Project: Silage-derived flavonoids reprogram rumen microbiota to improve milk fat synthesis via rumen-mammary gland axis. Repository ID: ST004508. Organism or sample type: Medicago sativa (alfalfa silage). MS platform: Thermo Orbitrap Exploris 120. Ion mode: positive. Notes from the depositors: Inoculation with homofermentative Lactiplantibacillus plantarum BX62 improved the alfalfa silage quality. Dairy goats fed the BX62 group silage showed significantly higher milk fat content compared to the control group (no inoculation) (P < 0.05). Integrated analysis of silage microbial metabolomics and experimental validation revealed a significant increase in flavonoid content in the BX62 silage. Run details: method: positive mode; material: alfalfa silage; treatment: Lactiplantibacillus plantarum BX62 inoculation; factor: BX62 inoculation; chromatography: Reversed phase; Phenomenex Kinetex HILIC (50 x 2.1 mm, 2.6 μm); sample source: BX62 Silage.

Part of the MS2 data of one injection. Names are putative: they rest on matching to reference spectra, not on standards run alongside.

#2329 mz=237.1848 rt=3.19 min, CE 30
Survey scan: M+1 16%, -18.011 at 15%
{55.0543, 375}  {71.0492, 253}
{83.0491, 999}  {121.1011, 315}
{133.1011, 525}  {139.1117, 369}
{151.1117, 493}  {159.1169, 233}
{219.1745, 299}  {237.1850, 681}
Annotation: The ion is C15H25O2+.
Peak assignments: 55.0543 C4H7+; 71.0492 C4H7O+; 83.0491 C5H7O+; 121.1011 C9H13+; 133.1011 C10H13+; 139.1117 C9H15O+; 151.1117 C10H15O+; 159.1169 C12H15+; 219.1745 C15H23O+; 237.1850 C15H25O2+ (precursor)

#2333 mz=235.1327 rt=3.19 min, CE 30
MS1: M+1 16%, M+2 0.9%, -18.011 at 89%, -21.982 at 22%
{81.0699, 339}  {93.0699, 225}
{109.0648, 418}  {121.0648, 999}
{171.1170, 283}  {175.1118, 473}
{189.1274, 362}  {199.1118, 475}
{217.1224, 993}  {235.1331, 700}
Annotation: The ion is C14H19O3+.
Peak assignments: 81.0699 C6H9+; 93.0699 C7H9+; 109.0648 C7H9O+; 121.0648 C8H9O+; 171.1170 C13H15+; 175.1118 C12H15O+; 189.1274 C13H17O+; 199.1118 C14H15O+; 217.1224 C14H17O2+; 235.1331 C14H19O3+ (precursor)

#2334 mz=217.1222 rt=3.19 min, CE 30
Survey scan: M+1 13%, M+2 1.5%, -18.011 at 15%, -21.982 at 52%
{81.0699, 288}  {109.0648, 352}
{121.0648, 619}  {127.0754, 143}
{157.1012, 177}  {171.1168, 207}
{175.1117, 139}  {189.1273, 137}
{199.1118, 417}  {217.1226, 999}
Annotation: The ion is C14H17O2+. Possibly an in-source product of 2333.
Peak assignments: 81.0699 C6H9+; 109.0648 C7H9O+; 121.0648 C8H9O+; 127.0754 C7H11O2+; 157.1012 C12H13+; 171.1168 C13H15+; 175.1117 C12H15O+; 189.1273 C13H17O+; 199.1118 C14H15O+; 217.1226 C14H17O2+ (precursor)

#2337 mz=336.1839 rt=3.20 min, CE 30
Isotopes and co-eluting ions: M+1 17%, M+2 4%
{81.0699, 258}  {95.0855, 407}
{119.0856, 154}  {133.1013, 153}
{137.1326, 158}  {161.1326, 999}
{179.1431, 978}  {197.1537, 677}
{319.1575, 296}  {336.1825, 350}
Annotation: C15H30NO5S+; most likely C15H29NO5S as [M+H]+. No structure assigned.
Peak assignments: 81.0699 C6H9+; 95.0855 C7H11+; 119.0856 C9H11+; 133.1013 C10H13+; 137.1326 C10H17+; 161.1326 C12H17+; 179.1431 C12H19O+; 197.1537 C12H21O2+; 319.1575 C15H27O5S+; 336.1825 C15H30NO5S+ (precursor)

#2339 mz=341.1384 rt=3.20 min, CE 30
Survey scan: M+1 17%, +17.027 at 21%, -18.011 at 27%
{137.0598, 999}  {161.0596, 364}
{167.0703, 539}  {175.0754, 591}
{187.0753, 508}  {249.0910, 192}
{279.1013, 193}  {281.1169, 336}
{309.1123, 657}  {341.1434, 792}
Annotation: No annotation.

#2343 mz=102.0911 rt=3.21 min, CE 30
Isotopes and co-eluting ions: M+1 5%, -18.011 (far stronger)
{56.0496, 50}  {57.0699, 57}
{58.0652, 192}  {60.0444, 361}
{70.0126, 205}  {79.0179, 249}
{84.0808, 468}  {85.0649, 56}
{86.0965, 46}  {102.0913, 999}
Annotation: The ion is C5H12NO+.
Peak assignments: 56.0496 C3H6N+; 57.0699 C4H9+; 58.0652 C3H8N+; 60.0444 C2H6NO+; 84.0808 C5H10N+; 85.0649 C5H9O+; 102.0913 C5H12NO+ (precursor)

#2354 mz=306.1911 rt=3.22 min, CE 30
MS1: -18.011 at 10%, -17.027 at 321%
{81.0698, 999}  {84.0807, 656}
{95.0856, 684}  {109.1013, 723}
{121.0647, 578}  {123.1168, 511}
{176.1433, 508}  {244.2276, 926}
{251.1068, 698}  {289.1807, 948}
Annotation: The ion is C14H28NO6+. Another ion of the same compound would help confirm this.
Peak assignments: 81.0698 C6H9+; 95.0856 C7H11+; 109.1013 C8H13+; 121.0647 C8H9O+; 123.1168 C9H15+; 176.1433 C12H18N+

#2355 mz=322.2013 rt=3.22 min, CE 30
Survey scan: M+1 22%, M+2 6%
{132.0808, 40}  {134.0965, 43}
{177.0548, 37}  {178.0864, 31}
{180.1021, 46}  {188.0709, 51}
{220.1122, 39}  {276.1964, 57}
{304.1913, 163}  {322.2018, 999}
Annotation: The ion is C18H28NO4+.
Peak assignments: 132.0808 C9H10N+; 134.0965 C9H12N+; 177.0548 C10H9O3+; 178.0864 C10H12NO2+; 180.1021 C10H14NO2+; 220.1122 C16H14N+; 276.1964 C17H26NO2+; 304.1913 C18H26NO3+; 322.2018 C18H28NO4+ (precursor)

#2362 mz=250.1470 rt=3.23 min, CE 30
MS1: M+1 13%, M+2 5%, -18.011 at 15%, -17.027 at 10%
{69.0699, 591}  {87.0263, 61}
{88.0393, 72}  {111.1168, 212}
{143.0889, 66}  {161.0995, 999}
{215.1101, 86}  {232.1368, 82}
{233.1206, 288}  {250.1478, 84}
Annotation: The ion is C11H24NO3S+. Likely class: Carboxylic acids and derivatives.
Peak assignments: 69.0699 C5H9+; 87.0263 C4H7S+; 88.0393 C3H6NO2+; 111.1168 C8H15+; 143.0889 C8H15S+; 161.0995 C8H17OS+; 215.1101 C11H19O2S+; 232.1368 C11H22NO2S+; 233.1206 C11H21O3S+; 250.1478 C11H24NO3S+ (precursor)

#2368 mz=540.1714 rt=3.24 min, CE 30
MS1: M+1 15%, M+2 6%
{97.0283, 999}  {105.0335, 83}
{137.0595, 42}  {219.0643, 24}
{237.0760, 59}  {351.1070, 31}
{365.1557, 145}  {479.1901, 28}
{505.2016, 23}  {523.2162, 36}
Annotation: C24H30NO13+; most likely C24H26O13 as [M+NH4]+. No structure assigned.
Peak assignments: 97.0283 C5H5O2+; 105.0335 C7H5O+; 137.0595 C8H9O2+; 237.0760 C12H13O5+
Possible structures for C24H26O13 [M+NH4]+ (probability): O=C(OCC1(O)COC(OC2C(Oc3ccc(O)c(C(=O)O)c3)OCC(O)C2O)C1O)c1ccccc1 (in silico), p=0.23; something else, p=0.77

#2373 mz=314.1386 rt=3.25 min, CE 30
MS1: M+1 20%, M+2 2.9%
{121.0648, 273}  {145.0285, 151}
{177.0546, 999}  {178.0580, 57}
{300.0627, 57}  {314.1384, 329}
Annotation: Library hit: feruloyltyramine; C18H19NO4; [M+H]+; O(C)c1cc(C=CC(O)=NCCc2ccc(O)cc2)ccc1O.
Peak assignments: 121.0648 C8H9O+; 145.0285 C9H5O2+; 177.0546 C10H9O3+; 314.1384 C18H20NO4+ (precursor)

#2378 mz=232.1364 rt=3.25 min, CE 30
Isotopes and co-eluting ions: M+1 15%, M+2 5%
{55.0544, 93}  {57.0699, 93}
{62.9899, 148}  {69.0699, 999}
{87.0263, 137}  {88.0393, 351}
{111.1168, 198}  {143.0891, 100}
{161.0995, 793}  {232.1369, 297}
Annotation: The ion is C11H22NO2S+. Likely class: Carboxylic acids and derivatives.
Peak assignments: 55.0544 C4H7+; 57.0699 C4H9+; 62.9899 CH3OS+; 69.0699 C5H9+; 87.0263 C4H7S+; 88.0393 C3H6NO2+; 111.1168 C8H15+; 143.0891 C8H15S+; 161.0995 C8H17OS+; 232.1369 C11H22NO2S+ (precursor)
Possible structures (probability): CCCCCCC(O)CSCC(N)C(=O)O as [M+H-H2O]+ (in silico), p=0.07; 2-heptyl-1,3-thiazolidine-4-carboxylic acid, CCCCCCCC1NC(C(=O)O)CS1 as [M+H]+, p=0.06; something else, p=0.87

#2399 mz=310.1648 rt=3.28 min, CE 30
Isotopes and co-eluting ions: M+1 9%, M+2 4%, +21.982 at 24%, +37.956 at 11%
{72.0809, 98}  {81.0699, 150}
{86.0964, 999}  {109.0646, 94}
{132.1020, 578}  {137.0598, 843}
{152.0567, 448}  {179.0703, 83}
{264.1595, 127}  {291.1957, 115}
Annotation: The ion is C16H24NO5+. Likely class: Carboxylic acids and derivatives.
Peak assignments: 72.0809 C4H10N+; 81.0699 C6H9+; 86.0964 C5H12N+; 109.0646 C7H9O+; 132.1020 C6H14NO2+; 137.0598 C8H9O2+; 179.0703 C10H11O3+; 264.1595 C15H22NO3+

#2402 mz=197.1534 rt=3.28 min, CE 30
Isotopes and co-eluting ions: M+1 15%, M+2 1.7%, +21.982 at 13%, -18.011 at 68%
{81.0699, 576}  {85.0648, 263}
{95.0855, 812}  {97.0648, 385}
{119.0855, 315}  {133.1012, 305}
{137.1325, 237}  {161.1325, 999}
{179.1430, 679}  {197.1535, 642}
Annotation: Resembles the [M+H-H2O]+ spectrum of 12-Hydroxy lauric acid (O=C(O)CCCCCCCCCCCO, m/z 199.1693); the precursor differs by -H2. Ion formula C12H21O2+. Treat the relationship as a lead only.
Peak assignments: 81.0699 C6H9+; 85.0648 C5H9O+; 95.0855 C7H11+; 97.0648 C6H9O+; 119.0855 C9H11+; 133.1012 C10H13+; 137.1325 C10H17+; 161.1325 C12H17+; 179.1430 C12H19O+; 197.1535 C12H21O2+ (precursor)

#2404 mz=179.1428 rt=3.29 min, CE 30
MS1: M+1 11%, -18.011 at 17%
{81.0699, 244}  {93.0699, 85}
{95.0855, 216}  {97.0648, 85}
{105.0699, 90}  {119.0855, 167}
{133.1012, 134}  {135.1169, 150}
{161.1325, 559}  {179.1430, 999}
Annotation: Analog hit: 10-Hydroxydecanoic acid | O=C(O)CCCCCCCCCO | [M+H-2H2O]+ | delta +26.0157 | +C2H2. That gives C12H19O+. Reads as C2H2 more (two carbons and a double bond). The link is tentative. Co-elutes with 2402, which gives this ion as a fragment: possibly formed in the source.
Peak assignments: 81.0699 C6H9+; 93.0699 C7H9+; 95.0855 C7H11+; 97.0648 C6H9O+; 105.0699 C8H9+; 119.0855 C9H11+; 133.1012 C10H13+; 135.1169 C10H15+; 161.1325 C12H17+; 179.1430 C12H19O+ (precursor)

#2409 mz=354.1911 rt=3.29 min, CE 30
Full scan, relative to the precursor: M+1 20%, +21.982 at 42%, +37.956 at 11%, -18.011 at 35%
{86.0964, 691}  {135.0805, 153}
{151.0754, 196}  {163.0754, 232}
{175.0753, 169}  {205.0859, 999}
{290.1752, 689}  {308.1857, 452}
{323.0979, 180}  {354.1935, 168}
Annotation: C18H28NO6+; most likely C18H27NO6 as [M+H]+. No structure assigned. Likely class: Carboxylic acids and derivatives.
Peak assignments: 86.0964 C5H12N+; 135.0805 C9H11O+; 151.0754 C9H11O2+; 163.0754 C10H11O2+; 175.0753 C11H11O2+; 205.0859 C12H13O3+; 290.1752 C17H24NO3+; 308.1857 C17H26NO4+; 354.1935 C18H28NO6+ (precursor)
Possible structures for C18H27NO6 [M+H]+ (probability): CCC(C)C(NC(=O)CC1CCC(=O)C1CC=CCC(=O)O)C(=O)O, p=0.47; something else, p=0.53

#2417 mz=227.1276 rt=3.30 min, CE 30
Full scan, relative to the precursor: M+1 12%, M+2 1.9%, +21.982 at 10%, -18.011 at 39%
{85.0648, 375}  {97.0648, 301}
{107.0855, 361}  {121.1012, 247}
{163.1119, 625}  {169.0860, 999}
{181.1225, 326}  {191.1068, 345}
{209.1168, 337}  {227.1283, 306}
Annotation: C12H19O4+; most likely C12H18O4 as [M+H]+. No structure assigned.
Peak assignments: 85.0648 C5H9O+; 97.0648 C6H9O+; 107.0855 C8H11+; 121.1012 C9H13+; 163.1119 C11H15O+; 169.0860 C9H13O3+; 181.1225 C11H17O2+; 191.1068 C12H15O2+; 209.1168 C12H17O3+; 227.1283 C12H19O4+ (precursor)

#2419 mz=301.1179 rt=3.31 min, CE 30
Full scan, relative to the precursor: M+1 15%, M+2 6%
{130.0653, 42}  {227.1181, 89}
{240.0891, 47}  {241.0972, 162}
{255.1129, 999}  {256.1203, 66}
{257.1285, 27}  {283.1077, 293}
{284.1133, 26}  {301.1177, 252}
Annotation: C16H17N2O4+; most likely C16H16N2O4 as [M+H]+. No structure assigned.
Peak assignments: 130.0653 C9H8N+; 227.1181 C14H15N2O+; 241.0972 C14H13N2O2+; 255.1129 C15H15N2O2+; 283.1077 C16H15N2O3+; 301.1177 C16H17N2O4+ (precursor)
Possible structures for C16H16N2O4 [M+H]+ (probability): C=CC1=C(C)C(=CC2=C(C)C(=CCC(=O)O)C(=O)N2)NC1=O (in silico), p=0.05; C=CC1=C(C)C(=O)NC1=CC1=C(C)C(=CCC(=O)O)C(=O)N1 (in silico), p=0.05; something else, p=0.90

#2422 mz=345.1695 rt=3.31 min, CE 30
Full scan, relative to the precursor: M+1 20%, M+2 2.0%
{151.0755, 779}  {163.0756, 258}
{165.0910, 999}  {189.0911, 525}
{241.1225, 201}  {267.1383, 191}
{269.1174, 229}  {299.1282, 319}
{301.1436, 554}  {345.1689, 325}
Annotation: The ion is C20H25O5+.
Peak assignments: 151.0755 C9H11O2+; 163.0756 C10H11O2+; 165.0910 C10H13O2+; 189.0911 C12H13O2+; 241.1225 C16H17O2+; 267.1383 C18H19O2+; 269.1174 C17H17O3+; 299.1282 C18H19O4+; 301.1436 C18H21O4+; 345.1689 C20H25O5+ (precursor)

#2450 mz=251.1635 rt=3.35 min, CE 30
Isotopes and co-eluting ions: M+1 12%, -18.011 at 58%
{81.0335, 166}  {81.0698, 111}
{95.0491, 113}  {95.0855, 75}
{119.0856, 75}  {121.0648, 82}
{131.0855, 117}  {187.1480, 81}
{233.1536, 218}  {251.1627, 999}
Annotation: Level 3: C15H22O3 | [M+H]+ | C=C(C(=O)O)C1CCC2(C)CCCC(=C)C2C1O or isomer. (Lipids and lipid-like molecules > Prenol lipids).
Peak assignments: 81.0335 C5H5O+; 81.0698 C6H9+; 95.0491 C6H7O+; 95.0855 C7H11+; 119.0856 C9H11+; 131.0855 C10H11+; 187.1480 C14H19+; 233.1536 C15H21O2+; 251.1627 C15H23O3+ (precursor)

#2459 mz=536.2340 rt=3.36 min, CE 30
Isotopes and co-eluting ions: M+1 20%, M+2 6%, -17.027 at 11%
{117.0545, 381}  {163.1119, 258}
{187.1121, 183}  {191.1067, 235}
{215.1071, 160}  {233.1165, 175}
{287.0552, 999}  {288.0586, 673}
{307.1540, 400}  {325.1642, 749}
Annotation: C23H38NO13+; most likely C23H34O13 as [M+NH4]+. No structure assigned.
Peak assignments: 117.0545 C5H9O3+; 163.1119 C11H15O+; 187.1121 C13H15O+; 191.1067 C12H15O2+; 215.1071 C14H15O2+; 233.1165 C14H17O3+; 287.0552 C15H11O6+; 307.1540 C17H23O5+; 325.1642 C17H25O6+

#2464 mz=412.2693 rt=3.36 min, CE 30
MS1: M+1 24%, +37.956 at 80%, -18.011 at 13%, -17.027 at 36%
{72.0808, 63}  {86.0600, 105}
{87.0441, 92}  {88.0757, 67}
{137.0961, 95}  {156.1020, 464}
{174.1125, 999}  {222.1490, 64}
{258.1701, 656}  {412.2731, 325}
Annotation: Formula only (level 4): C22H37NO6, [M+H]+.
Peak assignments: 72.0808 C4H10N+; 86.0600 C4H8NO+; 87.0441 C4H7O2+; 88.0757 C4H10NO+; 137.0961 C9H13O+; 156.1020 C8H14NO2+; 174.1125 C8H16NO3+; 222.1490 C13H20NO2+; 258.1701 C13H24NO4+; 412.2731 C22H38NO6+ (precursor)

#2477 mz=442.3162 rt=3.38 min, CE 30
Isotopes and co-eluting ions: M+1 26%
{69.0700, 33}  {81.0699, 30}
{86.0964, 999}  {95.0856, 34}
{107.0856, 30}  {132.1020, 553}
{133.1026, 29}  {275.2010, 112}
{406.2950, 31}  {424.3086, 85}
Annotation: C24H44NO6+; most likely C24H43NO6 as [M+H]+. No structure assigned.
Peak assignments: 86.0964 C5H12N+; 132.1020 C6H14NO2+

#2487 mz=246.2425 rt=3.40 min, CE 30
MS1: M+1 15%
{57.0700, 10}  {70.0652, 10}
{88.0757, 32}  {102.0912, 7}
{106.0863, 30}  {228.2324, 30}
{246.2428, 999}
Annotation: The ion is C14H32NO2+.
Peak assignments: 57.0700 C4H9+; 228.2324 C14H30NO+; 246.2428 C14H32NO2+ (precursor)

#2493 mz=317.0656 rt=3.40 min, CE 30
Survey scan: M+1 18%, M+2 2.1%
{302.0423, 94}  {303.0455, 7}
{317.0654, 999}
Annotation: The ion is C16H13O7+.
Peak assignments: 302.0423 C15H10O7+•; 317.0654 C16H13O7+ (precursor)

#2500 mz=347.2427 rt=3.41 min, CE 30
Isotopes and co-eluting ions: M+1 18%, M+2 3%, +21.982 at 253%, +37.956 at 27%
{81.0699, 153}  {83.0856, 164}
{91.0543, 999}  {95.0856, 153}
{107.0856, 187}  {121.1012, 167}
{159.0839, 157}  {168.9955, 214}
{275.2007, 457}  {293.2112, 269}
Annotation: C18H35O6+; most likely C18H34O6 as [M+H]+. No structure assigned.
Peak assignments: 81.0699 C6H9+; 83.0856 C6H11+; 91.0543 C7H7+; 95.0856 C7H11+; 107.0856 C8H11+; 121.1012 C9H13+; 275.2007 C18H27O2+; 293.2112 C18H29O3+

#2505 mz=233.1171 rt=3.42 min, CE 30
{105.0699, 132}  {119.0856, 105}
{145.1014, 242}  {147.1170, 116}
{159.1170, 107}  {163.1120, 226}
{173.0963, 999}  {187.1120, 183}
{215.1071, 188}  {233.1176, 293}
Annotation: The ion is C14H17O3+.
Peak assignments: 105.0699 C8H9+; 119.0856 C9H11+; 145.1014 C11H13+; 147.1170 C11H15+; 159.1170 C12H15+; 163.1120 C11H15O+; 173.0963 C12H13O+; 187.1120 C13H15O+; 215.1071 C14H15O2+; 233.1176 C14H17O3+ (precursor)

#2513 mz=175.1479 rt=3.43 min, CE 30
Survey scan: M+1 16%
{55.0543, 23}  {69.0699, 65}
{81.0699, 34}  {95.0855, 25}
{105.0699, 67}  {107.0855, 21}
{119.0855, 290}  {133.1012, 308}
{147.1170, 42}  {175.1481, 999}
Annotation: The ion is C13H19+.
Peak assignments: 55.0543 C4H7+; 69.0699 C5H9+; 81.0699 C6H9+; 95.0855 C7H11+; 105.0699 C8H9+; 107.0855 C8H11+; 119.0855 C9H11+; 133.1012 C10H13+; 147.1170 C11H15+; 175.1481 C13H19+ (precursor)
Possible structures for C13H20O [M+H-H2O]+ (probability): 2,5,5-trimethyl-1,3,6,7-tetrahydronaphthalen-2-ol, CC1(O)CC=C2C(=CCCC2(C)C)C1, p=0.12; CC1=CC2=CC(O)CC(C)(C)C2CC1 (in silico), p=0.03; something else, p=0.85

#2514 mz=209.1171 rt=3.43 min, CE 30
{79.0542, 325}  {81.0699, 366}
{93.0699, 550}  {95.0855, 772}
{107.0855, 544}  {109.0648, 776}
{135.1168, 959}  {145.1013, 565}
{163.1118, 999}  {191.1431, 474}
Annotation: The ion is C12H17O3+.
Peak assignments: 79.0542 C6H7+; 81.0699 C6H9+; 93.0699 C7H9+; 95.0855 C7H11+; 107.0855 C8H11+; 109.0648 C7H9O+; 135.1168 C10H15+; 145.1013 C11H13+; 163.1118 C11H15O+

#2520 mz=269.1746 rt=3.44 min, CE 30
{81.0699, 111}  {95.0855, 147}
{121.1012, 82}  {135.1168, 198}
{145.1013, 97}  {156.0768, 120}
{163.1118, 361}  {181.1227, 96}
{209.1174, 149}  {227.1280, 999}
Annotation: The ion is C15H25O4+.
Peak assignments: 81.0699 C6H9+; 95.0855 C7H11+; 121.1012 C9H13+; 135.1168 C10H15+; 145.1013 C11H13+; 163.1118 C11H15O+; 181.1227 C11H17O2+; 209.1174 C12H17O3+; 227.1280 C12H19O4+
